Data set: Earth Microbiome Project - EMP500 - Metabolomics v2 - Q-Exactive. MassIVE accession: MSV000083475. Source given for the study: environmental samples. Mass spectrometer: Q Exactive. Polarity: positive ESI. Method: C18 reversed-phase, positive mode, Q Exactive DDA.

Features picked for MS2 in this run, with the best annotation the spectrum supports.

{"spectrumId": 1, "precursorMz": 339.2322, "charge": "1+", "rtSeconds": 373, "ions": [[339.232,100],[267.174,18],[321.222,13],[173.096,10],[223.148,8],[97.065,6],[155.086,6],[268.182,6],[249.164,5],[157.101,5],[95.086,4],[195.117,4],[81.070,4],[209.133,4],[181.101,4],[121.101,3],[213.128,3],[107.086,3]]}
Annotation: The ion is C23H31O2+. (p = 0.97).
Peak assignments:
- m/z 339.232 C23H31O2+ (precursor)
- m/z 321.222 C23H29O+ (loss of H2O)
- m/z 268.182 C19H24O+•
- m/z 267.174 C19H23O+ (loss of C4H8O)
- m/z 249.164 C19H21+ (loss of C4H10O2)
- m/z 223.148 C17H19+ (loss of C6H12O2)
- m/z 213.128 C15H17O+ (loss of C8H14O)
- m/z 209.133 C16H17+ (loss of C7H14O2)
- m/z 195.117 C15H15+ (loss of C8H16O2)
- m/z 181.101 C14H13+ (loss of C9H18O2)
- m/z 173.096 C12H13O+ (loss of C11H18O)
- m/z 155.086 C12H11+ (loss of C11H20O2)
- m/z 107.086 C8H11+
- m/z 97.065 C6H9O+
- m/z 95.086 C7H11+
- m/z 81.070 C6H9+

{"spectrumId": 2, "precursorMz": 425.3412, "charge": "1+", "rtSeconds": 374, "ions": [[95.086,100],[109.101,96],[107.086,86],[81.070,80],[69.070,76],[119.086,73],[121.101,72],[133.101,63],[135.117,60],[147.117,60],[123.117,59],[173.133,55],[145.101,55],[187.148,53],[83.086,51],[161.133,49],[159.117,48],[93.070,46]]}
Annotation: The ion is C29H45O2+. (p = 0.90).
Peak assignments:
- m/z 119.086 C9H11+
- m/z 109.101 C8H13+
- m/z 107.086 C8H11+
- m/z 95.086 C7H11+
- m/z 93.070 C7H9+
- m/z 83.086 C6H11+
- m/z 81.070 C6H9+
- m/z 69.070 C5H9+

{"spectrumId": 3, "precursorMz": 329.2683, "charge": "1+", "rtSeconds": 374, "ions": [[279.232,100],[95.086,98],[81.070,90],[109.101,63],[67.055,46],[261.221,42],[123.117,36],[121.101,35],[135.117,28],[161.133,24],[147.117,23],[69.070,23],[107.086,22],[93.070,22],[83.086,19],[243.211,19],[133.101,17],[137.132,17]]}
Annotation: Likely formula C19H36O4 ([M+H]+, ion C19H37O4+). (p = 0.87).
Peak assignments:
- m/z 279.232 C18H31O2+ (loss of CH6O2)
- m/z 261.221 C18H29O+ (loss of CH8O3)
- m/z 243.211 C18H27+ (loss of CH10O4)
- m/z 137.132 C10H17+ (loss of C9H20O4)
- m/z 109.101 C8H13+
- m/z 107.086 C8H11+
- m/z 95.086 C7H11+
- m/z 93.070 C7H9+
- m/z 83.086 C6H11+
- m/z 81.070 C6H9+
- m/z 69.070 C5H9+
- m/z 67.055 C5H7+

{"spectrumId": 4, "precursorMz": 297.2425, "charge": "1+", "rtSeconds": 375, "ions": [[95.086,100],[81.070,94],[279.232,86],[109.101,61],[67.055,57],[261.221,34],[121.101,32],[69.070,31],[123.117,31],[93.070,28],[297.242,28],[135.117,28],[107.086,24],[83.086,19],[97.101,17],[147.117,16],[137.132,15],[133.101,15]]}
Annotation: The ion is C18H33O3+. (p = 1.00).
Peak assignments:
- m/z 297.242 C18H33O3+ (precursor)
- m/z 279.232 C18H31O2+ (loss of H2O)
- m/z 261.221 C18H29O+ (loss of 2 H2O)
- m/z 137.132 C10H17+ (loss of C8H16O3)
- m/z 109.101 C8H13+ (loss of C10H20O3)
- m/z 107.086 C8H11+ (loss of C10H22O3)
- m/z 97.101 C7H13+
- m/z 95.086 C7H11+
- m/z 93.070 C7H9+
- m/z 83.086 C6H11+
- m/z 81.070 C6H9+
- m/z 69.070 C5H9+
- m/z 67.055 C5H7+

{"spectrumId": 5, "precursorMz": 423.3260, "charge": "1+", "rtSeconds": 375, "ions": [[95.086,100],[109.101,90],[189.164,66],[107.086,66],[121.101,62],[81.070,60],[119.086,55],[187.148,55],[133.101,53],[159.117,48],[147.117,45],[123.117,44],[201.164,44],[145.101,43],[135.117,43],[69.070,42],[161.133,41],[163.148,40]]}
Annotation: The ion is C29H43O2+. (p = 1.00).
Peak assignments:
- m/z 201.164 C15H21+
- m/z 189.164 C14H21+
- m/z 163.148 C12H19+
- m/z 119.086 C9H11+
- m/z 109.101 C8H13+
- m/z 107.086 C8H11+
- m/z 95.086 C7H11+
- m/z 81.070 C6H9+
- m/z 69.070 C5H9+

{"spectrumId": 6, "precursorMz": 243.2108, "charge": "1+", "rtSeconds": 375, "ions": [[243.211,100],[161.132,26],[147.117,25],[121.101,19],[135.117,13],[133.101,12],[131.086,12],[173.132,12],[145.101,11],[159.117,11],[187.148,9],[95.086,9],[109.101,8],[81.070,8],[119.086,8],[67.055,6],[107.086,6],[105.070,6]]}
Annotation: The ion is C18H27+. (p = 1.00).
Peak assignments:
- m/z 243.211 C18H27+ (precursor)
- m/z 119.086 C9H11+ (loss of C9H16)
- m/z 109.101 C8H13+ (loss of C10H14)
- m/z 107.086 C8H11+ (loss of C10H16)
- m/z 105.070 C8H9+ (loss of C10H18)
- m/z 95.086 C7H11+ (loss of C11H16)
- m/z 81.070 C6H9+ (loss of C12H18)
- m/z 67.055 C5H7+ (loss of C13H20)

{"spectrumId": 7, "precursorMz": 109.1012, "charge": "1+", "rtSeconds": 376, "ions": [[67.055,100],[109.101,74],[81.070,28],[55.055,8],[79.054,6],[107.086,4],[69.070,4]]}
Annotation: The ion is C8H13+. (p = 1.00).
Peak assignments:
- m/z 109.101 C8H13+ (precursor)
- m/z 81.070 C6H9+ (loss of C2H4)
- m/z 79.054 C6H7+ (loss of C2H6)
- m/z 67.055 C5H7+ (loss of C3H6)
- m/z 55.055 C4H7+ (loss of C4H6)

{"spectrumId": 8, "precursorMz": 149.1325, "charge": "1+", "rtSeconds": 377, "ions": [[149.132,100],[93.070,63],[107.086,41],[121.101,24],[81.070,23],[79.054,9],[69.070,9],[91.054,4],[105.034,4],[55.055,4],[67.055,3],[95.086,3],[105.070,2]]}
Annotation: The ion is C11H17+. (p = 1.00).
Peak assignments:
- m/z 107.086 C8H11+ (loss of C3H6)
- m/z 95.086 C7H11+ (loss of C4H6)
- m/z 93.070 C7H9+ (loss of C4H8)
- m/z 91.054 C7H7+ (loss of C4H10)
- m/z 81.070 C6H9+ (loss of C5H8)
- m/z 79.054 C6H7+ (loss of C5H10)
- m/z 69.070 C5H9+ (loss of C6H8)
- m/z 67.055 C5H7+ (loss of C6H10)
- m/z 55.055 C4H7+ (loss of C7H10)

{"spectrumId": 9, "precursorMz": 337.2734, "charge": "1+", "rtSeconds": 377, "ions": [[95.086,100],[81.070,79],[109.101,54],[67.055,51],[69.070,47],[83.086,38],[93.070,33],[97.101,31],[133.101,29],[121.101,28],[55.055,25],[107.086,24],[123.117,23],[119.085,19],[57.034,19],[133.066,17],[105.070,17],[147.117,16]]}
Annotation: No confident match or formula.

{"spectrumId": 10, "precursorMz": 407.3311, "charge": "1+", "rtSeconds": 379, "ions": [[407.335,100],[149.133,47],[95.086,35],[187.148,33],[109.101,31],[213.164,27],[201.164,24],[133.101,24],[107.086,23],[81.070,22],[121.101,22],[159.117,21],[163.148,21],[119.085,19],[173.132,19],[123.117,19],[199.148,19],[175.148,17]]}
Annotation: Not annotated.

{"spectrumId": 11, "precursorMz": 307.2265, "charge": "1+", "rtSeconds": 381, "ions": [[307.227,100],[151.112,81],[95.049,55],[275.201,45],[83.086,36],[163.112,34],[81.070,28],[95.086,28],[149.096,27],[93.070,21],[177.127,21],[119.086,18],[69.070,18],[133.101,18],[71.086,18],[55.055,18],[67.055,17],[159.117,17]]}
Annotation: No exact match. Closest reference: FA 18:3;O2 ([M+H-H2O]+ 293.2111), shifted by +14.0157 (+CH2). That gives C19H31O3+. Likely change: one more CH2 (methylated form or homolog). The formula is firmer than the structure.
Peak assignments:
- m/z 307.227 C19H31O3+ (precursor)
- m/z 275.201 C18H27O2+ (loss of CH4O)
- m/z 177.127 C12H17O+ (loss of C7H14O2)
- m/z 163.112 C11H15O+ (loss of C8H16O2)
- m/z 151.112 C10H15O+ (loss of C9H16O2)
- m/z 149.096 C10H13O+ (loss of C9H18O2)
- m/z 119.086 C9H11+ (loss of C10H20O3)
- m/z 95.086 C7H11+
- m/z 95.049 C6H7O+
- m/z 93.070 C7H9+
- m/z 83.086 C6H11+
- m/z 81.070 C6H9+
- m/z 71.086 C5H11+
- m/z 69.070 C5H9+
- m/z 67.055 C5H7+
- m/z 55.055 C4H7+

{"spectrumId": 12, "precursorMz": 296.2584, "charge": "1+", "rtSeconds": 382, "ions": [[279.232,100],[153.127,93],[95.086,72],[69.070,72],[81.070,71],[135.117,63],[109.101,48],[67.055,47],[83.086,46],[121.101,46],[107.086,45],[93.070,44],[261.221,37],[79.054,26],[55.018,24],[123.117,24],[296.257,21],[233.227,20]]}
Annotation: The ion is C18H34NO2+. (p = 1.00).
Peak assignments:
- m/z 296.257 C18H34NO2+ (precursor)
- m/z 279.232 C18H31O2+ (loss of NH3)
- m/z 261.221 C18H29O+ (loss of H2O + NH3)
- m/z 233.227 C17H29+ (loss of CH5NO2)
- m/z 153.127 C10H17O+ (loss of C8H17NO)
- m/z 109.101 C8H13+ (loss of C10H21NO2)
- m/z 107.086 C8H11+ (loss of C10H23NO2)
- m/z 95.086 C7H11+
- m/z 93.070 C7H9+
- m/z 83.086 C6H11+
- m/z 81.070 C6H9+
- m/z 79.054 C6H7+
- m/z 69.070 C5H9+
- m/z 67.055 C5H7+
- m/z 55.018 C3H3O+
